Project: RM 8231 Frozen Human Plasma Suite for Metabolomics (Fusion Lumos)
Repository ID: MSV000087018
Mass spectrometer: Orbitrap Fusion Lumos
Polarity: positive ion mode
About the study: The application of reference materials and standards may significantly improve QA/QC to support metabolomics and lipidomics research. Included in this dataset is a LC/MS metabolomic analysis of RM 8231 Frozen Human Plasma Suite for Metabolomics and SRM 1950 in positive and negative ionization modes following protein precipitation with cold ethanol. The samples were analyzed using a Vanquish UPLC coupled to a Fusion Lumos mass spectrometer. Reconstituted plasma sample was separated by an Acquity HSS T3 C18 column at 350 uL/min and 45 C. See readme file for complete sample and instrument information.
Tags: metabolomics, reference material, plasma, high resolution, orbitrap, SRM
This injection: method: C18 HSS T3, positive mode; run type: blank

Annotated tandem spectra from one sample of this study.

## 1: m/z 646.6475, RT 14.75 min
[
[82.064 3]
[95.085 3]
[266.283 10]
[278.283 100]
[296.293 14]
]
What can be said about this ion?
Likely formula C43H85NO3 ([M+H-H2O]+, ion C43H84NO2+).
Peaks: 296.293 = C19H38NO+; 278.283 = C19H36N+; 266.283 = C18H36N+

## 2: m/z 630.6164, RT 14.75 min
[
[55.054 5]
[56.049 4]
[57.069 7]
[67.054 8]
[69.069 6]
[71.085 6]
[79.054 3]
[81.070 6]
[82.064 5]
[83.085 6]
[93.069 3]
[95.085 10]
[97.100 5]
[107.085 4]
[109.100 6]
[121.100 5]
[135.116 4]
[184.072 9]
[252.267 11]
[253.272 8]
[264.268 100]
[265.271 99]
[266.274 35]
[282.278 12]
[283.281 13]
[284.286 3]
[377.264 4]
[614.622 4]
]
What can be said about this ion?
ceramide; Cer 18:1;O2/24:1; C42H81NO3; [M+H-H2O]+.
Peaks: 264.268 = C18H34N+; 252.267 = C17H34N+; 121.100 = C9H13+; 109.100 = C8H13+; 97.100 = C7H13+; 95.085 = C7H11+; 83.085 = C6H11+; 82.064 = C5H8N+; 81.070 = C6H9+; 71.085 = C5H11+; 69.069 = C5H9+; 67.054 = C5H7+; 57.069 = C4H9+; 56.049 = C3H6N+; 55.054 = C4H7+

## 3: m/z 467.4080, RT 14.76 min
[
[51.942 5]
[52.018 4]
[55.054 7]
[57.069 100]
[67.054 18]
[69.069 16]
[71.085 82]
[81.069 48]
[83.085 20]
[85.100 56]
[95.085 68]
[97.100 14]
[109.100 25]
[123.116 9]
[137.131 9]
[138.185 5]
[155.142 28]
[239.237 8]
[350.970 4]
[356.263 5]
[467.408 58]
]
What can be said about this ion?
Tentative composition C29H55O4+.
Peaks: 467.408 = C29H55O4+ (precursor); 155.142 = C10H19O+; 137.131 = C10H17+; 123.116 = C9H15+; 109.100 = C8H13+; 97.100 = C7H13+; 95.085 = C7H11+; 85.100 = C6H13+; 83.085 = C6H11+; 81.069 = C6H9+; 71.085 = C5H11+; 69.069 = C5H9+; 67.054 = C5H7+; 57.069 = C4H9+; 55.054 = C4H7+

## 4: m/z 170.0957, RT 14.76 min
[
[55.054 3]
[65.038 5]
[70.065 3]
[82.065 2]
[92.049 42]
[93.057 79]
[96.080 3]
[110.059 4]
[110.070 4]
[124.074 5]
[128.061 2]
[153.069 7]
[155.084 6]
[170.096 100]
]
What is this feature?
Composition C12H12N+; not identified further.
Peaks: 170.096 = C12H12N+ (precursor); 153.069 = C12H9+; 93.057 = C6H7N+•; 92.049 = C6H6N+; 70.065 = C4H8N+; 65.038 = C5H5+

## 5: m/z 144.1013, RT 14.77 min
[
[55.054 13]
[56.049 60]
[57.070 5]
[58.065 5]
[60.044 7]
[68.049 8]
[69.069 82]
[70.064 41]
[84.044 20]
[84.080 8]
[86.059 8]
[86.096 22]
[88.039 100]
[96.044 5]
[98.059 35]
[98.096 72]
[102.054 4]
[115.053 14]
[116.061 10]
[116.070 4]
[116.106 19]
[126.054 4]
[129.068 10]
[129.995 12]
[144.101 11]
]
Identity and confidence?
Composition C7H14NO2+; not identified further.
Peaks: 144.101 = C7H14NO2+ (precursor); 116.106 = C6H14NO+; 98.096 = C6H12N+; 98.059 = C5H8NO+; 96.044 = C5H6NO+; 88.039 = C3H6NO2+; 86.096 = C5H12N+; 86.059 = C4H8NO+; 84.080 = C5H10N+; 84.044 = C4H6NO+; 70.064 = C4H8N+; 69.069 = C5H9+; 68.049 = C4H6N+; 60.044 = C2H6NO+; 58.065 = C3H8N+; 57.070 = C4H9+; 56.049 = C3H6N+; 55.054 = C4H7+

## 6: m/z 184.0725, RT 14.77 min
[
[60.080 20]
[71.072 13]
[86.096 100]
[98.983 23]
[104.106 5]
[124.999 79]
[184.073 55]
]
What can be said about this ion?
Composition C5H15NO4P+; not identified further. Possibly formed in the source.
Peaks: 184.073 = C5H15NO4P+ (precursor); 124.999 = C2H6O4P+; 104.106 = C5H14NO+; 98.983 = H4O4P+; 86.096 = C5H12N+; 60.080 = C3H10N+

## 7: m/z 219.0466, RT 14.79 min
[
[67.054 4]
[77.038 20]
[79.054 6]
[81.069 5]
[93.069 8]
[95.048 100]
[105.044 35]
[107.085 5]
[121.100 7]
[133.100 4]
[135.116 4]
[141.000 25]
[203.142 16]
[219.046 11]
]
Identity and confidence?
[M+H]+ of C12H10O2S: Diphenylsulfone, O=S(=O)(c1ccccc1)c1ccccc1.
Peaks: 219.046 = C12H11O2S+ (precursor); 141.000 = C6H5O2S+ (*S(=O)(=O)c1ccccc1); 95.048 = C6H7O+; 79.054 = C6H7+ (*c1ccccc1); 77.038 = C6H5+ phenyl
Structure candidates for C12H10O2S [M+H]+, most likely first: Diphenylsulfone, O=S(=O)(c1ccccc1)c1ccccc1 0.94; other 0.06

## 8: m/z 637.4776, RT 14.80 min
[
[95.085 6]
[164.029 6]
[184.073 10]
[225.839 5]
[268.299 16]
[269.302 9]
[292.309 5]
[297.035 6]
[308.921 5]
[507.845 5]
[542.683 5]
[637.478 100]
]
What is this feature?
Unassigned.

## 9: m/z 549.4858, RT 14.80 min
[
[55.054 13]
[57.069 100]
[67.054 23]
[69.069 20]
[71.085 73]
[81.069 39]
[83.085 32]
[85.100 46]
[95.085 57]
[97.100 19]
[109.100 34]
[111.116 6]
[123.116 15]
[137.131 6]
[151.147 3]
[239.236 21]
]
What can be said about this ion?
Composition C35H65O4+; not identified further.
Peaks: 239.236 = C16H31O+; 137.131 = C10H17+; 123.116 = C9H15+; 111.116 = C8H15+; 109.100 = C8H13+; 97.100 = C7H13+; 95.085 = C7H11+; 85.100 = C6H13+; 83.085 = C6H11+; 81.069 = C6H9+; 71.085 = C5H11+; 69.069 = C5H9+; 67.054 = C5H7+; 57.069 = C4H9+; 55.054 = C4H7+

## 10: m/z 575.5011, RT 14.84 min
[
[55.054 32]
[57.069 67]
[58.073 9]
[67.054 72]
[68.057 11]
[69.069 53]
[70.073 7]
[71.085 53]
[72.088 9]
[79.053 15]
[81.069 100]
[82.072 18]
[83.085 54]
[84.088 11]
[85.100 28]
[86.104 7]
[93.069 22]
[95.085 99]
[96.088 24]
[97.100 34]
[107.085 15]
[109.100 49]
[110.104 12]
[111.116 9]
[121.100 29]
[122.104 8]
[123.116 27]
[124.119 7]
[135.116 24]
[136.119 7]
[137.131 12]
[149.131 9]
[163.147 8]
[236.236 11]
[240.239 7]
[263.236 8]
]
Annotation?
Composition C37H67O4+; not identified further.
Peaks: 263.236 = C18H31O+; 163.147 = C12H19+; 149.131 = C11H17+; 137.131 = C10H17+; 135.116 = C10H15+; 123.116 = C9H15+; 121.100 = C9H13+; 111.116 = C8H15+; 109.100 = C8H13+; 107.085 = C8H11+; 97.100 = C7H13+; 95.085 = C7H11+; 93.069 = C7H9+; 85.100 = C6H13+; 83.085 = C6H11+; 81.069 = C6H9+; 79.053 = C6H7+; 71.085 = C5H11+; 69.069 = C5H9+; 67.054 = C5H7+; 57.069 = C4H9+; 55.054 = C4H7+

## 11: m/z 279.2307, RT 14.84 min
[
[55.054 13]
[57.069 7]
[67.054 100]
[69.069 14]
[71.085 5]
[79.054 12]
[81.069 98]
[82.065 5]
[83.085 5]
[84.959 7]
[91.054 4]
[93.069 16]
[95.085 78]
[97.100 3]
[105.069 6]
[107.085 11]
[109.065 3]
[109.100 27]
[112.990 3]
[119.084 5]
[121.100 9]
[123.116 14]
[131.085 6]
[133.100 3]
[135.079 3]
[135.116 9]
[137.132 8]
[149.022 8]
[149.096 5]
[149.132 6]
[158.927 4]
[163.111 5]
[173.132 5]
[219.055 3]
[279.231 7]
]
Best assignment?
Composition C18H31O2+; not identified further. Likely class: Fatty Acyls.
Peaks: 279.231 = C18H31O2+ (precursor); 163.111 = C11H15O+; 149.132 = C11H17+; 149.096 = C10H13O+; 137.132 = C10H17+; 135.116 = C10H15+; 131.085 = C10H11+; 123.116 = C9H15+; 121.100 = C9H13+; 119.084 = C9H11+; 109.100 = C8H13+; 107.085 = C8H11+; 105.069 = C8H9+; 95.085 = C7H11+; 93.069 = C7H9+; 91.054 = C7H7+; 83.085 = C6H11+; 81.069 = C6H9+; 79.054 = C6H7+; 71.085 = C5H11+; 69.069 = C5H9+; 67.054 = C5H7+; 57.069 = C4H9+; 55.054 = C4H7+

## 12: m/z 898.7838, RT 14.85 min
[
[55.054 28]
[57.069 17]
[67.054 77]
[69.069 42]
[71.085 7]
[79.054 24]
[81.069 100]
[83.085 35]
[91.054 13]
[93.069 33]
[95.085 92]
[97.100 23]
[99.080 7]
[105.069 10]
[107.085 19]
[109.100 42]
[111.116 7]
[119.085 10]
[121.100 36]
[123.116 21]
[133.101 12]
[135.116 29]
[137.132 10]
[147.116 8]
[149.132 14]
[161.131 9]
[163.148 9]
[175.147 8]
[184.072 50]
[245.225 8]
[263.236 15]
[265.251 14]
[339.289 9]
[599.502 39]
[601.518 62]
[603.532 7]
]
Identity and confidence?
Lipid: TG 54:5 (C57H100O6, [M+NH4]+).
Peaks: 603.532 = C39H71O4+; 265.251 = C18H33O+; 245.225 = C18H29+; 175.147 = C13H19+; 163.148 = C12H19+; 161.131 = C12H17+; 149.132 = C11H17+; 147.116 = C11H15+; 137.132 = C10H17+; 135.116 = C10H15+; 133.101 = C10H13+; 123.116 = C9H15+; 121.100 = C9H13+; 119.085 = C9H11+; 111.116 = C8H15+; 109.100 = C8H13+; 107.085 = C8H11+; 105.069 = C8H9+; 99.080 = C6H11O+; 97.100 = C7H13+; 95.085 = C7H11+; 93.069 = C7H9+; 91.054 = C7H7+; 83.085 = C6H11+; 81.069 = C6H9+; 79.054 = C6H7+; 71.085 = C5H11+; 69.069 = C5H9+; 67.054 = C5H7+; 57.069 = C4H9+; 55.054 = C4H7+

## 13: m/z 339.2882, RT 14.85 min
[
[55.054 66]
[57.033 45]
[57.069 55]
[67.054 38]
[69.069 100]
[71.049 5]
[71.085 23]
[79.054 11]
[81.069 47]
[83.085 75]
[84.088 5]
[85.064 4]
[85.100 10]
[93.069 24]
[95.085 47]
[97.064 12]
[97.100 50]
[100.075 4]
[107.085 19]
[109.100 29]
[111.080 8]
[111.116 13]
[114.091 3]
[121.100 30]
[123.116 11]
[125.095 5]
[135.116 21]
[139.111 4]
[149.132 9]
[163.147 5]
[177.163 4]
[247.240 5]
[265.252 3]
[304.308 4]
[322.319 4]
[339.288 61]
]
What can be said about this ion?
Composition C21H39O3+; not identified further.
Peaks: 339.288 = C21H39O3+ (precursor); 247.240 = C18H31+; 163.147 = C12H19+; 149.132 = C11H17+; 135.116 = C10H15+; 125.095 = C8H13O+; 123.116 = C9H15+; 121.100 = C9H13+; 111.116 = C8H15+; 111.080 = C7H11O+; 109.100 = C8H13+; 107.085 = C8H11+; 97.100 = C7H13+; 97.064 = C6H9O+; 95.085 = C7H11+; 93.069 = C7H9+; 85.100 = C6H13+; 83.085 = C6H11+; 81.069 = C6H9+; 79.054 = C6H7+; 71.085 = C5H11+; 71.049 = C4H7O+; 69.069 = C5H9+; 67.054 = C5H7+; 57.069 = C4H9+; 57.033 = C3H5O+; 55.054 = C4H7+

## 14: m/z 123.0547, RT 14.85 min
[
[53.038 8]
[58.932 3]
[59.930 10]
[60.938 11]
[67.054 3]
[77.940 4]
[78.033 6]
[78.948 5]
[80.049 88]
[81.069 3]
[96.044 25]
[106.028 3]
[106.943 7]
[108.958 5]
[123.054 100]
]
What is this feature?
[M+H]+ of C6H6N2O: Nicotinamide, NC(=O)c1cccnc1.
Peaks: 123.054 = C6H7N2O+ (precursor); 96.044 = C5H6NO+; 80.049 = C5H6N+; 78.033 = C5H4N+; 53.038 = C4H5+
Structure candidates for C6H6N2O [M+H]+, most likely first: Nicotinamide, NC(=O)c1cccnc1 0.97; other 0.03

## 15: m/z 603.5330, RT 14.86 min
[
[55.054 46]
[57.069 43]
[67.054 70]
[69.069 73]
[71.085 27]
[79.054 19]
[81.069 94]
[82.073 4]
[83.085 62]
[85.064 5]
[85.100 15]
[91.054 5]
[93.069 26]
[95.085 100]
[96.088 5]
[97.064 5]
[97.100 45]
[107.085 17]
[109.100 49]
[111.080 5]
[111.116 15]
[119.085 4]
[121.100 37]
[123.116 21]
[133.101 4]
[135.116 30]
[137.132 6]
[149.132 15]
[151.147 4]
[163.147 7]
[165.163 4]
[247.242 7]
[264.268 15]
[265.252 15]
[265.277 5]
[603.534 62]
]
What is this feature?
Likely formula C39H72O5 ([M+H-H2O]+, ion C39H71O4+).
Peaks: 603.534 = C39H71O4+ (precursor); 163.147 = C12H19+; 151.147 = C11H19+; 149.132 = C11H17+; 137.132 = C10H17+; 135.116 = C10H15+; 133.101 = C10H13+; 123.116 = C9H15+; 121.100 = C9H13+; 111.116 = C8H15+; 111.080 = C7H11O+; 109.100 = C8H13+; 107.085 = C8H11+; 97.100 = C7H13+; 97.064 = C6H9O+; 95.085 = C7H11+; 93.069 = C7H9+; 91.054 = C7H7+; 85.100 = C6H13+; 85.064 = C5H9O+; 83.085 = C6H11+; 81.069 = C6H9+; 79.054 = C6H7+; 71.085 = C5H11+; 69.069 = C5H9+; 67.054 = C5H7+; 57.069 = C4H9+; 55.054 = C4H7+

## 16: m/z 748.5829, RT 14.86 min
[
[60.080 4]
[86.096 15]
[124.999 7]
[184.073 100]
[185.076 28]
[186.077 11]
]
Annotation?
Fragments are those of a phosphatidylcholine. Mass fits PC 33:0, C41H82NO8P, as [M+H]+.
Peaks: 184.073 = C5H15NO4P+; 124.999 = C2H6O4P+; 86.096 = C5H12N+; 60.080 = C3H10N+

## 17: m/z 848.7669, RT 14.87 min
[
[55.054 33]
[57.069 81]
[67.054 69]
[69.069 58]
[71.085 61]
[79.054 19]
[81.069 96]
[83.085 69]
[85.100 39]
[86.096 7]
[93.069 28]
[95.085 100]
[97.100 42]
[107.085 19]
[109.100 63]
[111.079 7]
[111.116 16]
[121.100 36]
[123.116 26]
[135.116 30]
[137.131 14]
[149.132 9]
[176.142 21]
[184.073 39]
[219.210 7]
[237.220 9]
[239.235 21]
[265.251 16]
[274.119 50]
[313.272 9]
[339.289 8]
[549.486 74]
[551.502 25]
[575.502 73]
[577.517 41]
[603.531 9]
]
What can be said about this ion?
The ion is best explained as C53H102NO6+.
Peaks: 603.531 = C39H71O4+; 313.272 = C19H37O3+; 265.251 = C18H33O+; 239.235 = C16H31O+; 237.220 = C16H29O+; 219.210 = C16H27+; 184.073 = C9H12O4+•; 176.142 = C12H18N+; 149.132 = C11H17+; 137.131 = C10H17+; 135.116 = C10H15+; 123.116 = C9H15+; 121.100 = C9H13+; 111.116 = C8H15+; 111.079 = C7H11O+; 109.100 = C8H13+; 107.085 = C8H11+; 97.100 = C7H13+; 95.085 = C7H11+; 93.069 = C7H9+; 86.096 = C5H12N+; 85.100 = C6H13+; 83.085 = C6H11+; 81.069 = C6H9+; 79.054 = C6H7+; 71.085 = C5H11+; 69.069 = C5H9+; 67.054 = C5H7+; 57.069 = C4H9+; 55.054 = C4H7+

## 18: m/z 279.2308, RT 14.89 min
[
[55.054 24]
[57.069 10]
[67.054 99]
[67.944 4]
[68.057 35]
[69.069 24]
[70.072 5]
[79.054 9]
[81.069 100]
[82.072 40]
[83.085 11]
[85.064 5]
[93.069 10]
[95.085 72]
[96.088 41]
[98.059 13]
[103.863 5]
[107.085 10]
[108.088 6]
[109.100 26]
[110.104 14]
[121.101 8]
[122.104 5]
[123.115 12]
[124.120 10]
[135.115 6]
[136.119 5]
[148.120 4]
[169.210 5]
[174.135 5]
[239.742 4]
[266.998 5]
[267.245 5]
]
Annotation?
Composition C18H31O2+; not identified further.
Peaks: 123.115 = C9H15+; 121.101 = C9H13+; 109.100 = C8H13+; 107.085 = C8H11+; 95.085 = C7H11+; 93.069 = C7H9+; 85.064 = C5H9O+; 83.085 = C6H11+; 81.069 = C6H9+; 79.054 = C6H7+; 69.069 = C5H9+; 67.054 = C5H7+; 57.069 = C4H9+; 55.054 = C4H7+
